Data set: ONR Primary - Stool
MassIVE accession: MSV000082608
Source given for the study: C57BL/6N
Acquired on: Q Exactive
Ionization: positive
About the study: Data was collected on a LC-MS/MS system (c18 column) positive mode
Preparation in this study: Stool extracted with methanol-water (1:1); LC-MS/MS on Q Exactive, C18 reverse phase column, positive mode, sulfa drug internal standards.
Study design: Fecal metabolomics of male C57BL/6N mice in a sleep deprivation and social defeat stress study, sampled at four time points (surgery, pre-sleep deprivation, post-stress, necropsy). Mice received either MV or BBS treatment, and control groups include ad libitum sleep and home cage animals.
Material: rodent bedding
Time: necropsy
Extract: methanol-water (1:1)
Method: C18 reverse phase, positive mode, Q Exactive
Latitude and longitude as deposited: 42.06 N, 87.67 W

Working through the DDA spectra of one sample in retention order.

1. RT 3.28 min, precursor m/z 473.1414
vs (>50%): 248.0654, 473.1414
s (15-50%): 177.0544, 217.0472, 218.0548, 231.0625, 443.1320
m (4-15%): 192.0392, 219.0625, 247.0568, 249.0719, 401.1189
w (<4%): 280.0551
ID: Ion formula C22H26NaO10+; adduct and structure open. Class: Organooxygen compounds.
Fragment ions: 473.1414 precursor; 443.1320 C21H24NaO9+ (loss of CH2O); 248.0654 C11H13NaO5+•; 247.0568 C11H12NaO5+; 231.0625 C11H12NaO4+; 219.0625 C10H12NaO4+; 218.0548 C10H11NaO4+•; 217.0472 C10H10NaO4+; 177.0544 C10H9O3+

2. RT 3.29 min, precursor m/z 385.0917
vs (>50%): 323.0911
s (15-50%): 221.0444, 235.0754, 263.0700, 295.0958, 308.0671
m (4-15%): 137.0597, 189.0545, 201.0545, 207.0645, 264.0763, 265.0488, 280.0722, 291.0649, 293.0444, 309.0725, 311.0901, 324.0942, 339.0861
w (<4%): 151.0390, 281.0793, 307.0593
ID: Ion formula C20H17O8+; adduct and structure open.
Fragment ions: 339.0861 C19H15O6+ (loss of CH2O2); 323.0911 C19H15O5+ (loss of CH2O3); 311.0901 C18H15O5+ (loss of C2H2O3); 308.0671 C18H12O5+•; 295.0958 C18H15O4+ (loss of C2H2O4); 293.0444 C17H9O5+ (loss of C3H8O3); 291.0649 C18H11O4+ (loss of C2H6O4); 280.0722 C17H12O4+•; 265.0488 C16H9O4+; 263.0700 C17H11O3+; 235.0754 C16H11O2+; 221.0444 C11H9O5+; 207.0645 C11H11O4+; 201.0545 C12H9O3+; 189.0545 C11H9O3+; 137.0597 C8H9O2+

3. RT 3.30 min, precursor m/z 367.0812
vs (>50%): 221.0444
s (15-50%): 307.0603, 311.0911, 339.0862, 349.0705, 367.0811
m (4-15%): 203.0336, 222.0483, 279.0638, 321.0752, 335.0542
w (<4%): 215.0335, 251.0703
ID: Ion formula C20H15O7+; adduct and structure open.
Fragment ions: 367.0811 precursor; 349.0705 C20H13O6+ (loss of H2O); 339.0862 C19H15O6+ (loss of CO); 335.0542 C19H11O6+ (loss of CH4O); 321.0752 C19H13O5+ (loss of CH2O2); 311.0911 C18H15O5+ (loss of C2O2); 307.0603 C18H11O5+ (loss of C2H4O2); 221.0444 C11H9O5+; 203.0336 C11H7O4+

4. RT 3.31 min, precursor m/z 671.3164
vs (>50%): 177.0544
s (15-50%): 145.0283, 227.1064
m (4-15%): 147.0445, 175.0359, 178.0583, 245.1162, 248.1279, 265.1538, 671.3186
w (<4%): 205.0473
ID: Ion formula C35H47N2O11+; adduct and structure open.
Fragment ions: 671.3186 precursor; 265.1538 C14H21N2O3+; 248.1279 C14H18NO3+; 245.1162 C15H17O3+; 227.1064 C15H15O2+; 177.0544 C10H9O3+; 175.0359 C5H7N2O5+; 147.0445 C9H7O2+; 145.0283 C9H5O2+

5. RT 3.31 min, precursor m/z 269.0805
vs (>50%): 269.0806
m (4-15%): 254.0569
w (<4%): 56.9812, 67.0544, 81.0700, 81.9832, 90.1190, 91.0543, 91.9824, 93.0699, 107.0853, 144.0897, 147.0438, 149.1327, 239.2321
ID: Ion formula C16H13O4+; adduct and structure open.
Fragment ions: 269.0806 precursor; 254.0569 C15H10O4+•; 147.0438 C9H7O2+; 91.0543 C7H7+; 67.0544 C5H7+

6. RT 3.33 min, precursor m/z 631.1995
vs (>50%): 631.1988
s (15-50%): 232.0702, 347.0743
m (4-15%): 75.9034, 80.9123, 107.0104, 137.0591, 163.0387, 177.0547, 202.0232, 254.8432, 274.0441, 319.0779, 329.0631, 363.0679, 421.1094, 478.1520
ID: Likely formula C29H36O14 ([M+Na]+, ion C29H36NaO14+).
Fragment ions: 631.1988 precursor; 421.1094 C18H22NaO10+; 363.0679 C15H16NaO9+; 347.0743 C15H16NaO8+; 329.0631 C15H14NaO7+; 319.0779 C14H16NaO7+; 274.0441 C12H11NaO6+•; 232.0702 C11H13NaO4+•; 202.0232 C9H7NaO4+•; 177.0547 C10H9O3+; 163.0387 C9H7O3+; 137.0591 C8H9O2+; 107.0104 C4H4NaO2+
Ranked candidates for C29H36O14 [M+Na]+: COc1cc(C=CCO)cc(OC)c1OC(CO)COC1OC(COC(=O)C=Cc2ccc(O)c(O)c2)C(O)C(O)C1O (in silico): 14%; not listed: 86%

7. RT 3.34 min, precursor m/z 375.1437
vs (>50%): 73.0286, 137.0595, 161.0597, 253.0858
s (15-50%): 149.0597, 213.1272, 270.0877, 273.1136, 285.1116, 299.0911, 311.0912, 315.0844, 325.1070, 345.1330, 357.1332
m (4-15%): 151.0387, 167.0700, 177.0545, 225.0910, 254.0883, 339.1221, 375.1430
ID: Ion formula C20H23O7+; adduct and structure open.
Fragment ions: 375.1430 precursor; 357.1332 C20H21O6+ (loss of H2O); 345.1330 C19H21O6+ (loss of CH2O); 339.1221 C20H19O5+ (loss of 2 H2O); 325.1070 C19H17O5+ (loss of CH6O2); 311.0912 C18H15O5+ (loss of C2H8O2); 299.0911 C17H15O5+ (loss of C3H8O2); 285.1116 C17H17O4+ (loss of C3H6O3); 270.0877 C16H14O4+•; 253.0858 C16H13O3+; 225.0910 C15H13O2+; 213.1272 C15H17O+; 177.0545 C10H9O3+; 167.0700 C9H11O3+; 161.0597 C10H9O2+; 151.0387 C8H7O3+; 149.0597 C9H9O2+; 137.0595 C8H9O2+; 73.0286 C3H5O2+

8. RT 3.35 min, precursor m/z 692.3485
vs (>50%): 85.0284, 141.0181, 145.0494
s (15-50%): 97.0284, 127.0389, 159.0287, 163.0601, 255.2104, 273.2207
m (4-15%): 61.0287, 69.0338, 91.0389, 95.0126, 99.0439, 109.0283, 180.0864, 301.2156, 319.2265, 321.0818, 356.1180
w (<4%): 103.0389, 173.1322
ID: Likely formula C32H50O15 ([M+NH4]+, ion C32H54NO15+).
Fragment ions: 356.1180 C12H22NO11+; 321.0818 C12H17O10+; 319.2265 C20H31O3+; 301.2156 C20H29O2+; 273.2207 C19H29O+; 255.2104 C19H27+; 180.0864 C6H14NO5+; 163.0601 C6H11O5+; 159.0287 C6H7O5+; 145.0494 C6H9O4+; 141.0181 C6H5O4+; 127.0389 C6H7O3+; 109.0283 C6H5O2+; 99.0439 C5H7O2+; 97.0284 C5H5O2+; 95.0126 C5H3O2+; 91.0389 C3H7O3+; 85.0284 C4H5O2+; 69.0338 C4H5O+; 61.0287 C2H5O2+

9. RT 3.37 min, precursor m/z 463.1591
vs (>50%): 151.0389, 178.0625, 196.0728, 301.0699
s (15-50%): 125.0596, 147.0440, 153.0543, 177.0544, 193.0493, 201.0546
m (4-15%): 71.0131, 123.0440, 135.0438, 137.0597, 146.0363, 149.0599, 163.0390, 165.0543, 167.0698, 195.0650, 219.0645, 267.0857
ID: Tentative composition C23H27O10+.
Fragment ions: 301.0699 C16H13O6+; 267.0857 C13H15O6+; 219.0645 C12H11O4+; 201.0546 C12H9O3+; 196.0728 C10H12O4+•; 195.0650 C10H11O4+; 193.0493 C10H9O4+; 178.0625 C10H10O3+•; 177.0544 C10H9O3+; 167.0698 C9H11O3+; 165.0543 C9H9O3+; 163.0390 C9H7O3+; 153.0543 C8H9O3+; 151.0389 C8H7O3+; 149.0599 C9H9O2+; 147.0440 C9H7O2+; 137.0597 C8H9O2+; 135.0438 C8H7O2+; 125.0596 C7H9O2+; 123.0440 C7H7O2+; 71.0131 C3H3O2+

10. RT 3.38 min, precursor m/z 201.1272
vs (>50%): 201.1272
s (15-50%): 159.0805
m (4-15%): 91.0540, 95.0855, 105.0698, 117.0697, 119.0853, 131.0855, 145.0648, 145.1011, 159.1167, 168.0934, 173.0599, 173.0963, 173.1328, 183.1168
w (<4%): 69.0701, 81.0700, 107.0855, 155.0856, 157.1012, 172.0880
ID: Ion formula C14H17O+; adduct and structure open.
Fragment ions: 201.1272 precursor; 183.1168 C14H15+ (loss of H2O); 173.1328 C13H17+ (loss of CO); 173.0963 C12H13O+ (loss of C2H4); 172.0880 C12H12O+•; 168.0934 C13H12+•; 159.1167 C12H15+ (loss of C2H2O); 159.0805 C11H11O+ (loss of C3H6); 157.1012 C12H13+ (loss of C2H4O); 155.0856 C12H11+ (loss of C2H6O); 145.1011 C11H13+ (loss of C3H4O); 145.0648 C10H9O+ (loss of C4H8); 131.0855 C10H11+ (loss of C4H6O); 119.0853 C9H11+ (loss of C5H6O); 117.0697 C9H9+ (loss of C5H8O); 107.0855 C8H11+ (loss of C6H6O); 105.0698 C8H9+ (loss of C6H8O); 95.0855 C7H11+; 91.0540 C7H7+; 81.0700 C6H9+; 69.0701 C5H9+

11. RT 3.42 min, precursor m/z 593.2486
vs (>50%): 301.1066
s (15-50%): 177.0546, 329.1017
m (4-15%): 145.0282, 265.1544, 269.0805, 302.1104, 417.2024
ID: Likely formula C32H36N2O9 ([M+H]+, ion C32H37N2O9+). Class: Stilbenes.
Fragment ions: 417.2024 C22H29N2O6+; 329.1017 C18H17O6+; 301.1066 C17H17O5+; 269.0805 C16H13O4+; 265.1544 C14H21N2O3+; 177.0546 C10H9O3+; 145.0282 C9H5O2+
Ranked candidates for C32H36N2O9 [M+H]+: COc1cc(C=CC(=O)NCCCCNC(=O)C(=Cc2ccc(O)c(OC)c2)c2cc(OC)c(O)c(OC)c2)ccc1O (in silico): 20%; not listed: 80%

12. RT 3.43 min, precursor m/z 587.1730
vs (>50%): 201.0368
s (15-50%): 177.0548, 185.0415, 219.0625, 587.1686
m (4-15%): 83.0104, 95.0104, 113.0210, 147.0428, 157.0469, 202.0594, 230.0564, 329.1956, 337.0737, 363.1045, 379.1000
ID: Likely formula C27H32O13 ([M+Na]+, ion C27H32NaO13+).
Fragment ions: 587.1686 precursor; 379.1000 C16H20NaO9+; 363.1045 C16H20NaO8+; 337.0737 C10H18NaO11+; 219.0625 C10H12NaO4+; 201.0368 C6H10NaO6+; 185.0415 C6H10NaO5+; 177.0548 C10H9O3+; 157.0469 C5H10NaO4+; 113.0210 C3H6NaO3+; 95.0104 C3H4NaO2+; 83.0104 C2H4NaO2+

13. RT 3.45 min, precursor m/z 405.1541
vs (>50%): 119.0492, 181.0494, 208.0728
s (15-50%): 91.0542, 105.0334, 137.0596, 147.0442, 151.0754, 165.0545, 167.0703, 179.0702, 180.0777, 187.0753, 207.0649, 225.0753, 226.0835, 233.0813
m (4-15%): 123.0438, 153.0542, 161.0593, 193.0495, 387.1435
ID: Likely formula C21H24O8 ([M+H]+, ion C21H25O8+).
Fragment ions: 387.1435 C21H23O7+ (loss of H2O); 233.0813 C13H13O4+; 226.0835 C11H14O5+•; 225.0753 C11H13O5+; 208.0728 C11H12O4+•; 207.0649 C11H11O4+; 193.0495 C10H9O4+; 187.0753 C12H11O2+; 181.0494 C9H9O4+; 180.0777 C10H12O3+•; 179.0702 C10H11O3+; 167.0703 C9H11O3+; 165.0545 C9H9O3+; 161.0593 C10H9O2+; 153.0542 C8H9O3+; 151.0754 C9H11O2+; 147.0442 C9H7O2+; 137.0596 C8H9O2+; 123.0438 C7H7O2+; 119.0492 C8H7O+; 105.0334 C7H5O+; 91.0542 C7H7+
Ranked candidates for C21H24O8 [M+H]+: COc1cc(C=CCO)ccc1OC(CO)C(=O)c1cc(OC)c(O)c(OC)c1 (in silico): 14%; not listed: 86%

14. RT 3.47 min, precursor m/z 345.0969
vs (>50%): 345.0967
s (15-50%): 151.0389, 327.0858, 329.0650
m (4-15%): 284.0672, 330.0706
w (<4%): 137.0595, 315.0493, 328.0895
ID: Ion formula C18H17O7+; adduct and structure open.
Fragment ions: 345.0967 precursor; 329.0650 C17H13O7+ (loss of CH4); 327.0858 C18H15O6+ (loss of H2O); 315.0493 C16H11O7+ (loss of C2H6); 284.0672 C16H12O5+•; 151.0389 C8H7O3+; 137.0595 C8H9O2+

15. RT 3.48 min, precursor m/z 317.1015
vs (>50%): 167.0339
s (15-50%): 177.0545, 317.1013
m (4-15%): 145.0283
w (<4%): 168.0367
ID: Likely formula C17H16O6 ([M+H]+, ion C17H17O6+).
Fragment ions: 317.1013 precursor; 177.0545 C10H9O3+; 167.0339 C8H7O4+; 145.0283 C9H5O2+
Ranked candidates for C17H16O6 [M+H]+: COc1cc(O)c(C(=O)C=Cc2ccc(O)c(OC)c2)c(O)c1: 10%; Eriodictyol 7,3'-dimethyl ether, COc1cc(O)c2c(c1)OC(c1ccc(O)c(OC)c1)CC2=O: 8%; not listed: 82%

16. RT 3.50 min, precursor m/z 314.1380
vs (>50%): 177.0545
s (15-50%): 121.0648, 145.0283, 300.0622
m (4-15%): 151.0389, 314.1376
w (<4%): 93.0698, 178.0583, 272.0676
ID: Ion formula C18H20NO4+; adduct and structure open. Class: Phenols.
Fragment ions: 314.1376 precursor; 177.0545 C10H9O3+; 151.0389 C8H7O3+; 145.0283 C9H5O2+; 121.0648 C8H9O+

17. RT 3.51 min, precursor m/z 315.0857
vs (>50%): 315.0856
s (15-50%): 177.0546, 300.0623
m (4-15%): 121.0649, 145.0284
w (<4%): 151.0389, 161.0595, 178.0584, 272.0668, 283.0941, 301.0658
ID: Likely formula C17H14O6 ([M+H]+, ion C17H15O6+).
Fragment ions: 315.0856 precursor; 300.0623 C16H12O6+•; 177.0546 C10H9O3+; 161.0595 C10H9O2+; 151.0389 C8H7O3+; 145.0284 C9H5O2+; 121.0649 C8H9O+

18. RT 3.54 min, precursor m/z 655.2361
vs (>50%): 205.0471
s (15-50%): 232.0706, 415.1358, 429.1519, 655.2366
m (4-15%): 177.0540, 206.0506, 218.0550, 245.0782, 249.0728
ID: Likely formula C32H40O13 ([M+Na]+, ion C32H40NaO13+).
Fragment ions: 655.2366 precursor; 429.1519 C21H26NaO8+; 415.1358 C20H24NaO8+; 249.0728 C11H14NaO5+; 245.0782 C12H14NaO4+; 232.0706 C11H13NaO4+•; 218.0550 C10H11NaO4+•; 205.0471 C9H10NaO4+; 177.0540 C10H9O3+
Ranked candidates for C32H40O13 [M+Na]+: COc1cc(C(O)C(CO)Oc2c(OC)cc(C(O)C(CO)Oc3c(OC)cc(C=CCO)cc3OC)cc2OC)ccc1O (in silico): 8%; COc1cc(C(O)C(CO)Oc2c(OC)cc(C=CCO)cc2OC)ccc1OC(CO)C(O)c1cc(OC)c(O)c(OC)c1 (in silico): 3%; not listed: 89%

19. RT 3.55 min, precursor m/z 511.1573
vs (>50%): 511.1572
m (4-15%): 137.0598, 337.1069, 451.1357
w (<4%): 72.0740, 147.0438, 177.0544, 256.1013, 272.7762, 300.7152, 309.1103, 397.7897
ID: Ion formula C25H28NaO10+; adduct and structure open.
Fragment ions: 511.1572 precursor; 451.1357 C23H24NaO8+ (loss of C2H4O2); 337.1069 C20H17O5+; 309.1103 C17H18NaO4+; 177.0544 C10H9O3+; 147.0438 C9H7O2+; 137.0598 C8H9O2+
Ranked candidates for C25H28O10 [M+Na]+: Bipinnatin I, C=C(C(=O)OC)C1CC(OC(C)=O)C2=CC(CC3(C)OC3c3cc(C)c(o3)C1OC(C)=O)OC2=O: 17%; not listed: 83%

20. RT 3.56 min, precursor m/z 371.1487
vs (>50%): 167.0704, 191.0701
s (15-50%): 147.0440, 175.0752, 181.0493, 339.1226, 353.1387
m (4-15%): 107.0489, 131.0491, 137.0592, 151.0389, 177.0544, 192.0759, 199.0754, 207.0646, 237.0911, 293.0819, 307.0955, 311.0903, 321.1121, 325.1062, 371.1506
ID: Ion formula C21H23O6+; adduct and structure open.
Fragment ions: 371.1506 precursor; 353.1387 C21H21O5+ (loss of H2O); 339.1226 C20H19O5+ (loss of CH4O); 325.1062 C19H17O5+ (loss of C2H6O); 321.1121 C20H17O4+ (loss of CH6O2); 311.0903 C18H15O5+ (loss of C3H8O); 307.0955 C19H15O4+ (loss of C2H8O2); 237.0911 C16H13O2+; 207.0646 C11H11O4+; 199.0754 C13H11O2+; 191.0701 C11H11O3+; 181.0493 C9H9O4+; 177.0544 C10H9O3+; 175.0752 C11H11O2+; 167.0704 C9H11O3+; 151.0389 C8H7O3+; 147.0440 C9H7O2+; 137.0592 C8H9O2+; 131.0491 C9H7O+; 107.0489 C7H7O+

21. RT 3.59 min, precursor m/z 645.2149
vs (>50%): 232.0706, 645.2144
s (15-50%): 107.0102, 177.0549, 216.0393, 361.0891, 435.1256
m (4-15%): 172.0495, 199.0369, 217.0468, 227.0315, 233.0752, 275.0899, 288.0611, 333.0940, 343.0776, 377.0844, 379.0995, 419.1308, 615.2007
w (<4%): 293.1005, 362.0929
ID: Likely formula C30H38O14 ([M+Na]+, ion C30H38NaO14+).
Fragment ions: 645.2144 precursor; 435.1256 C19H24NaO10+; 419.1308 C19H24NaO9+; 379.0995 C16H20NaO9+; 377.0844 C16H18NaO9+; 361.0891 C16H18NaO8+; 343.0776 C16H16NaO7+; 333.0940 C15H18NaO7+; 293.1005 C13H18NaO6+; 288.0611 C13H13NaO6+•; 275.0899 C13H16NaO5+; 232.0706 C11H13NaO4+•; 227.0315 C11H8NaO4+; 217.0468 C10H10NaO4+; 216.0393 C10H9NaO4+•; 199.0369 C10H8NaO3+; 177.0549 C10H9O3+; 107.0102 C4H4NaO2+

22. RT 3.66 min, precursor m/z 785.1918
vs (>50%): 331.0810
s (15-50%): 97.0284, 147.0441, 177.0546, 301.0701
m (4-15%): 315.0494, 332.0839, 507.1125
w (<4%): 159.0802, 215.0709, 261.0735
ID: Likely formula C37H36O19 ([M+H]+, ion C37H37O19+). Class: Flavonoids.
Fragment ions: 507.1125 C23H23O13+; 331.0810 C17H15O7+; 315.0494 C16H11O7+; 301.0701 C16H13O6+; 177.0546 C10H9O3+; 147.0441 C9H7O2+; 97.0284 C5H5O2+

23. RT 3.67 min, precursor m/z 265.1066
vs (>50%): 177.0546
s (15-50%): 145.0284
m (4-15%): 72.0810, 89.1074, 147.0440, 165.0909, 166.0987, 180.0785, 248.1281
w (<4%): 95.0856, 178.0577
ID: Likely formula C14H16O5 ([M+H]+, ion C14H17O5+). Class: Cinnamic acids and derivatives.
Fragment ions: 177.0546 C10H9O3+ (loss of C4H8O2); 165.0909 C10H13O2+; 147.0440 C9H7O2+; 145.0284 C9H5O2+
Ranked candidates for C14H16O5 [M+H]+: ethyl 5-(4-hydroxy-3-methoxyphenyl)-3-oxopent-4-enoate, CCOC(=O)CC(=O)C=Cc1ccc(O)c(OC)c1: 12%; COc1cc(C=CC(=O)OCC=CCO)ccc1O (in silico): 4%; ethyl 3-(4-acetyloxy-3-methoxyphenyl)prop-2-enoate, CCOC(=O)C=Cc1ccc(OC(C)=O)c(OC)c1: 4%; not listed: 80%

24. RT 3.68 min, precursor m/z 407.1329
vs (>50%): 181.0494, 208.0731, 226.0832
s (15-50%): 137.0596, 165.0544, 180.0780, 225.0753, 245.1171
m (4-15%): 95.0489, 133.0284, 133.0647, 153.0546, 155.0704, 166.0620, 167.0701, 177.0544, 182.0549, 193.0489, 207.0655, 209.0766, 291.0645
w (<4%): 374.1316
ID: Likely formula C20H22O9 ([M+H]+, ion C20H23O9+).
Fragment ions: 291.0645 C18H11O4+; 245.1171 C15H17O3+; 226.0832 C11H14O5+•; 225.0753 C11H13O5+; 208.0731 C11H12O4+•; 207.0655 C11H11O4+; 193.0489 C10H9O4+; 181.0494 C9H9O4+; 180.0780 C10H12O3+•; 177.0544 C10H9O3+; 167.0701 C9H11O3+; 165.0544 C9H9O3+; 155.0704 C8H11O3+; 153.0546 C8H9O3+; 137.0596 C8H9O2+; 133.0647 C9H9O+; 133.0284 C8H5O2+; 95.0489 C6H7O+
Ranked candidates for C20H22O9 [M+H]+: COc1cc(C(=O)C(CO)Oc2c(OC)cc(C=O)cc2OC)cc(OC)c1O (in silico): 13%; not listed: 87%

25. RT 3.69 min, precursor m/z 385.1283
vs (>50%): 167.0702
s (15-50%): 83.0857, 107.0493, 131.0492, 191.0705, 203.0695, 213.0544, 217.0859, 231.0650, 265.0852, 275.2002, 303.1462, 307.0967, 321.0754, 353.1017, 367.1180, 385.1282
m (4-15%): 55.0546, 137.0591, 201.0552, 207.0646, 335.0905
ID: Ion formula C21H21O7+; adduct and structure open.
Fragment ions: 385.1282 precursor; 367.1180 C21H19O6+ (loss of H2O); 353.1017 C20H17O6+ (loss of CH4O); 335.0905 C20H15O5+ (loss of CH6O2); 321.0754 C19H13O5+ (loss of C2H8O2); 307.0967 C19H15O4+ (loss of C2H6O3); 265.0852 C17H13O3+; 231.0650 C13H11O4+; 217.0859 C13H13O3+; 213.0544 C13H9O3+; 207.0646 C11H11O4+; 203.0695 C12H11O3+; 201.0552 C12H9O3+; 191.0705 C11H11O3+; 167.0702 C9H11O3+; 137.0591 C8H9O2+; 131.0492 C9H7O+; 107.0493 C7H7O+; 83.0857 C6H11+; 55.0546 C4H7+
